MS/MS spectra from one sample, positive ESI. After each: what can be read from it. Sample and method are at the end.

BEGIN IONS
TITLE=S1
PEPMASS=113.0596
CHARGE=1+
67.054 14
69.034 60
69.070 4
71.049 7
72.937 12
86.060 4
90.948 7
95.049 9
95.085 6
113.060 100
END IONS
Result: The ion is C6H9O2+. (p = 1.00). Eluted at 0.0 min.
Ranked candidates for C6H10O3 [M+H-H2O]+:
(Hydroxyethyl)methacrylate, C=C(C)C(=O)OCCO 14%
none of these 86%
Peak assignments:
113.060 C6H9O2+ (precursor)
95.049 C6H7O+ (H2O lost)
71.049 C4H7O+ (C2H2O lost)
69.070 C5H9+ (CO2 lost)
69.034 C4H5O+ (C2H4O lost)
67.054 C5H7+ (CH2O2 lost)

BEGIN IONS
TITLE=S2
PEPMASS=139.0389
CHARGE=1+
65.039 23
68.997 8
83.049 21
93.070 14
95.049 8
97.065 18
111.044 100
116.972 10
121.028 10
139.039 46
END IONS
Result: Likely formula C7H6O3 ([M+H]+, ion C7H7O3+). (p = 0.94). Eluted at 0.1 min.
Ranked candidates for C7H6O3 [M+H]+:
COC1=CC(=O)C=CC1=O 13%
4-methoxycyclohexa-3,5-diene-1,2-dione, COC1=CC(=O)C(=O)C=C1 9%
3-methoxy-[1,2]benzoquinone, COC1=CC=CC(=O)C1=O 7%
2-hydroxy-5-methylcyclohexa-2,5-diene-1,4-dione, CC1=CC(=O)C(O)=CC1=O 5%
4-(hydroxymethyl)cyclohexa-3,5-diene-1,2-dione, O=C1C=CC(CO)=CC1=O 4%
none of these 62%
Peak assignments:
139.039 C7H7O3+ (precursor)
121.028 C7H5O2+ (H2O lost)
111.044 C6H7O2+ (CO lost)
95.049 C6H7O+ (CO2 lost)
83.049 C5H7O+ (C2O2 lost)
68.997 C3HO2+ (C4H6O lost)
65.039 C5H5+ (C2H2O3 lost)

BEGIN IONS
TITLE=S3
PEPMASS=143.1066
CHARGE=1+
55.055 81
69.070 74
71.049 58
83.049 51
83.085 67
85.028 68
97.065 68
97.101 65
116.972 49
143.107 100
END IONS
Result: The ion is C8H15O2+. (p = 1.00). Eluted at 0.1 min.
Peak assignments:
143.107 C8H15O2+ (precursor)
97.101 C7H13+ (CH2O2 lost)
97.065 C6H9O+ (C2H6O lost)
85.028 C4H5O2+ (C4H10 lost)
83.085 C6H11+ (C2H4O2 lost)
83.049 C5H7O+ (C3H8O lost)
71.049 C4H7O+ (C4H8O lost)
69.070 C5H9+ (C3H6O2 lost)
55.055 C4H7+ (C4H8O2 lost)

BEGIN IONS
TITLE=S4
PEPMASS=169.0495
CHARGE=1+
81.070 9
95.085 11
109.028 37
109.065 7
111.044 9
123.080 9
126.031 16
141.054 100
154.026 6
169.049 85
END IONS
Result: Likely formula C8H8O4 ([M+H]+, ion C8H9O4+). (p = 0.95). Eluted at 0.1 min.
Ranked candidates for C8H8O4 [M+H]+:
2,6-Dimethoxyquinone, COC1=CC(=O)C=C(OC)C1=O 16%
2,5-Dimethoxy-1,4-benzoquinone, COC1=CC(=O)C(OC)=CC1=O 10%
4,5-dimethoxycyclohexa-3,5-diene-1,2-dione, COC1=CC(=O)C(=O)C=C1OC 4%
3,5-dimethoxycyclohexa-3,5-diene-1,2-dione, COC1=CC(=O)C(=O)C(OC)=C1 4%
none of these 66%
Peak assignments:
169.049 C8H9O4+ (precursor)
141.054 C7H9O3+ (CO lost)
126.031 C6H6O3+•
111.044 C6H7O2+ (C2H2O2 lost)
109.028 C6H5O2+ (C2H4O2 lost)
81.070 C6H9+ (C2O4 lost)

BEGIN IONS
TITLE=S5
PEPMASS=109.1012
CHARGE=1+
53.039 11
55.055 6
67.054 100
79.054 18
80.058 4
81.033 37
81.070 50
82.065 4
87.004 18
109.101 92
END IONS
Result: The ion is C8H13+. (p = 1.00). Eluted at 0.1 min.
Peak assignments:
109.101 C8H13+ (precursor)
81.070 C6H9+ (C2H4 lost)
79.054 C6H7+ (C2H6 lost)
67.054 C5H7+ (C3H6 lost)
55.055 C4H7+ (C4H6 lost)
53.039 C4H5+ (C4H8 lost)

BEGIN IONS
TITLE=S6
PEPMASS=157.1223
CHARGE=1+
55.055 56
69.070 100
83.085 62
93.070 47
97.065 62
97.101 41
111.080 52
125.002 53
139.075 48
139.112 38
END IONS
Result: Likely formula C9H16O2 ([M+H]+, ion C9H17O2+). (p = 0.93). Eluted at 0.1 min.
Ranked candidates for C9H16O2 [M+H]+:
Hept-trans-2-en-1-yl acetate, CCCCC=CCOC(C)=O 7%
hex-2-en-1-yl propanoate, CCCC=CCOC(=O)CC 6%
Delta-nonalactone, CCCCC1CCCC(=O)O1 4%
Allyl hexanoate, C=CCOC(=O)CCCCC 3%
none of these 80%
Peak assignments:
139.112 C9H15O+ (H2O lost)
111.080 C7H11O+ (C2H6O lost)
97.101 C7H13+ (C2H4O2 lost)
97.065 C6H9O+ (C3H8O lost)
93.070 C7H9+ (C2H8O2 lost)
83.085 C6H11+ (C3H6O2 lost)
69.070 C5H9+ (C4H8O2 lost)
55.055 C4H7+

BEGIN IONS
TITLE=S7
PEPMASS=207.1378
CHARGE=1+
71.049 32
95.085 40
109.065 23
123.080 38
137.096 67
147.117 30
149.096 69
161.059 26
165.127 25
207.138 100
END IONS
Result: The ion is C13H19O2+. (p = 0.99). Eluted at 0.1 min.
Ranked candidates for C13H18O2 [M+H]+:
4-Oxo-b-ionone, CC(=O)C=CC1=C(C)C(=O)CCC1(C)C 11%
3,5,5-trimethyl-4-(3-oxobutylidene)cyclohex-2-en-1-one, CC(=O)CC=C1C(C)=CC(=O)CC1(C)C 3%
none of these 86%
Peak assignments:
207.138 C13H19O2+ (precursor)
165.127 C11H17O+ (C2H2O lost)
149.096 C10H13O+ (C3H6O lost)
147.117 C11H15+ (C2H4O2 lost)
137.096 C9H13O+ (C4H6O lost)
123.080 C8H11O+ (C5H8O lost)
109.065 C7H9O+ (C6H10O lost)
95.085 C7H11+
71.049 C4H7O+

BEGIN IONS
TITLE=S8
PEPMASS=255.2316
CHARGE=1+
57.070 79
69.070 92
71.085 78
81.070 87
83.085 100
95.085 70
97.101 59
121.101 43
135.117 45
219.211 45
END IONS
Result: The ion is C16H31O2+. (p = 1.00). Eluted at 0.1 min.
Peak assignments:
219.211 C16H27+ (2 H2O lost)
135.117 C10H15+
121.101 C9H13+
97.101 C7H13+
95.085 C7H11+
83.085 C6H11+
81.070 C6H9+
71.085 C5H11+
69.070 C5H9+
57.070 C4H9+

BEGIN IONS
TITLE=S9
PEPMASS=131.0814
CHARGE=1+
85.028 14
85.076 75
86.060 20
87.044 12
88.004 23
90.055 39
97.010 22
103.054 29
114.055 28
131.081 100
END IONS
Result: The ion is C5H11N2O2+. (p = 1.00). Eluted at 0.1 min.
Peak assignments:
131.081 C5H11N2O2+ (precursor)
114.055 C5H8NO2+ (NH3 lost)
90.055 C3H8NO2+ (C2H3N lost)
87.044 C4H7O2+ (CH4N2 lost)
86.060 C4H8NO+ (CH3NO lost)
85.076 C4H9N2+ (CH2O2 lost)
85.028 C4H5O2+ (CH6N2 lost)

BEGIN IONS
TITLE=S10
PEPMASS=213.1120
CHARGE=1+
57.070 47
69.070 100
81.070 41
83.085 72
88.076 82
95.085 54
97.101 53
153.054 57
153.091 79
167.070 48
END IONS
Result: Likely formula C11H16O4 ([M+H]+, ion C11H17O4+). (p = 0.93). Eluted at 0.1 min.
Peak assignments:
167.070 C9H11O3+ (C2H6O lost)
153.091 C9H13O2+ (C2H4O2 lost)
153.054 C8H9O3+ (C3H8O lost)
97.101 C7H13+
95.085 C7H11+
83.085 C6H11+
81.070 C6H9+
69.070 C5H9+
57.070 C4H9+

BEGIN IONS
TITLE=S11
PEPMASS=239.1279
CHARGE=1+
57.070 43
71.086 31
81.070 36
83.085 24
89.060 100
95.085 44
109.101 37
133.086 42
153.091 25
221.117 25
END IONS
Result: Likely formula C13H18O4 ([M+H]+, ion C13H19O4+). (p = 0.93). Eluted at 0.1 min.
Peak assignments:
221.117 C13H17O3+ (H2O lost)
153.091 C9H13O2+ (C4H6O2 lost)
133.086 C6H13O3+
109.101 C8H13+
95.085 C7H11+
89.060 C4H9O2+
83.085 C6H11+
81.070 C6H9+
71.086 C5H11+
57.070 C4H9+

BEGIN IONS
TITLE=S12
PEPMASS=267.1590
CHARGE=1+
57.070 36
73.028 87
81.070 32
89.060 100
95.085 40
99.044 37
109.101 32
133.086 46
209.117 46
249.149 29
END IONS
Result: The ion is C15H23O4+. (p = 0.99). Eluted at 0.1 min.
Peak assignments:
249.149 C15H21O3+ (H2O lost)
209.117 C12H17O3+ (C3H6O lost)
109.101 C8H13+
99.044 C5H7O2+
95.085 C7H11+
81.070 C6H9+
73.028 C3H5O2+
57.070 C4H9+

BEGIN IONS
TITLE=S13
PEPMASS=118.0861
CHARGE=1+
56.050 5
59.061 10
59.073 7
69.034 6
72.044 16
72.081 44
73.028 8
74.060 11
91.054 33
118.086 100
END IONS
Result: The ion is C5H12NO2+. (p = 1.00). Eluted at 0.1 min.
Peak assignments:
118.086 C5H12NO2+ (precursor)
74.060 C3H8NO+ (C2H4O lost)
73.028 C3H5O2+ (C2H7N lost)
72.081 C4H10N+ (CH2O2 lost)
72.044 C3H6NO+ (C2H6O lost)
69.034 C4H5O+ (CH7NO lost)
56.050 C3H6N+ (C2H6O2 lost)

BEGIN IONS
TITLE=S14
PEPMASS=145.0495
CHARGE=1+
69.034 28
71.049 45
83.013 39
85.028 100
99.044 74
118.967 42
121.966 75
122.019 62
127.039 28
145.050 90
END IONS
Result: The ion is C6H9O4+. (p = 1.00). Eluted at 0.1 min.
Peak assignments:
145.050 C6H9O4+ (precursor)
127.039 C6H7O3+ (H2O lost)
99.044 C5H7O2+ (CH2O2 lost)
85.028 C4H5O2+ (C2H4O2 lost)
83.013 C4H3O2+ (C2H6O2 lost)
71.049 C4H7O+ (C2H2O3 lost)
69.034 C4H5O+ (C2H4O3 lost)

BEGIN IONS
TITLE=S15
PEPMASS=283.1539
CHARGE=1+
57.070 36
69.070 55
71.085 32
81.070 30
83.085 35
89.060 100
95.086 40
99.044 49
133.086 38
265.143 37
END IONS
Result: The ion is C15H23O5+. (p = 0.99). Eluted at 0.2 min.
Peak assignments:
265.143 C15H21O4+ (H2O lost)
133.086 C6H13O3+
99.044 C5H7O2+
95.086 C7H11+
89.060 C4H9O2+
83.085 C6H11+
81.070 C6H9+
71.085 C5H11+
69.070 C5H9+
57.070 C4H9+

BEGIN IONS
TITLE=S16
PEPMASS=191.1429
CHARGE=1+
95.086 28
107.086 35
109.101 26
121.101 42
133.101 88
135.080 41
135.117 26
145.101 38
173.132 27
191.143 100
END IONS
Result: The ion is C13H19O+. (p = 1.00). Eluted at 0.2 min.
Peak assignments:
191.143 C13H19O+ (precursor)
173.132 C13H17+ (H2O lost)
145.101 C11H13+ (C2H6O lost)
135.117 C10H15+ (C3H4O lost)
135.080 C9H11O+ (C4H8 lost)
133.101 C10H13+ (C3H6O lost)
121.101 C9H13+ (C4H6O lost)
109.101 C8H13+ (C5H6O lost)
107.086 C8H11+ (C5H8O lost)
95.086 C7H11+ (C6H8O lost)

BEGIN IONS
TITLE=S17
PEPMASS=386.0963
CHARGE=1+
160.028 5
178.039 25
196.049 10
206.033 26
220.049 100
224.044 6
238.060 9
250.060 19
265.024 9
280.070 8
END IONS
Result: Unassigned. Eluted at 0.3 min.

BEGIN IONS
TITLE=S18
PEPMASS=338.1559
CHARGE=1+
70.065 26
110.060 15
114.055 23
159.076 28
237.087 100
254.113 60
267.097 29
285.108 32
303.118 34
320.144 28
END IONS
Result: Likely formula C12H23N3O8 ([M+H]+, ion C12H24N3O8+). (p = 0.99). Eluted at 0.3 min.
Ranked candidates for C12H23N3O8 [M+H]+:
NC(=O)NCCCC(NCC(=O)C(O)C(O)C(O)CO)C(=O)O (in silico) 12%
NC(=O)NCCCC(NCC1(O)OC(CO)C(O)C1O)C(=O)O (in silico) 3%
none of these 85%
Peak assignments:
320.144 C12H22N3O7+ (H2O lost)
303.118 C12H19N2O7+ (H2O + NH3 lost)
285.108 C12H17N2O6+ (2 H2O + NH3 lost)
267.097 C12H15N2O5+ (H9NO3 lost)
254.113 C11H16N3O4+ (CH8O4 lost)
237.087 C11H13N2O4+
159.076 C6H11N2O3+
114.055 C5H8NO2+
110.060 C6H8NO+
70.065 C4H8N+

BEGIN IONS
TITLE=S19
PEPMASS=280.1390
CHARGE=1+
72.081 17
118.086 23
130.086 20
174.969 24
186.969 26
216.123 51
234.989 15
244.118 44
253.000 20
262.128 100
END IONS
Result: Likely formula C11H21NO7 ([M+H]+, ion C11H22NO7+). (p = 0.96). Eluted at 0.4 min.
Ranked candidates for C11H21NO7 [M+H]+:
N-(1-Deoxy-1-fructosyl)valine, CC(C)C(NCC1(O)OC(CO)C(O)C1O)C(=O)O 15%
CC(C)C(NCC(=O)C(O)C(O)C(O)CO)C(=O)O 8%
N-(1-deoxy-fructopyranos-1-yl)-valine betaine, CC(C)C(NCC1(O)OCC(O)C(O)C1O)C(=O)O 7%
none of these 70%
Peak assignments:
262.128 C11H20NO6+ (H2O lost)
244.118 C11H18NO5+ (2 H2O lost)
216.123 C10H18NO4+ (CH2O2 + H2O lost)
130.086 C6H12NO2+
118.086 C5H12NO2+
72.081 C4H10N+

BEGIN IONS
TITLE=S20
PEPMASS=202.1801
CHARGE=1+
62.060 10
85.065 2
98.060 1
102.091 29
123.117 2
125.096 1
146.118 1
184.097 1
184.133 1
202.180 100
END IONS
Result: C11H23NO2, seen as [M+H]+. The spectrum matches 4-Hydroxy-1-(2-hydroxyethyl)-2,2,6,6-tetramethylpiperidine, C1(C)(C)CC(O)CC(C)(C)N1CCO (MSI level 2). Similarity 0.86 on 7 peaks. Eluted at 0.4 min.
Peak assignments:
202.180 C11H24NO2+ (precursor)
146.118 C7H16NO2+ (C4H8 lost)
123.117 C9H15+ (C2H9NO2 lost)
102.091 C5H12NO+
85.065 C5H9O+
62.060 C2H8NO+

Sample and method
Source given for the study: built environment
MS platform: Q Exactive
Preparation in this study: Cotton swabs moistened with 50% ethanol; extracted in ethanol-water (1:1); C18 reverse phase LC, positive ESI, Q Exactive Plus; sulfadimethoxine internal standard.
Surface location: couch_Rarmrest
Extract: 50% ethanol
Method: C18 positive ESI Q Exactive Plus
Material: cloth surface swab
Setting: teaching building
Study: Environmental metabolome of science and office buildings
Tags: built environment
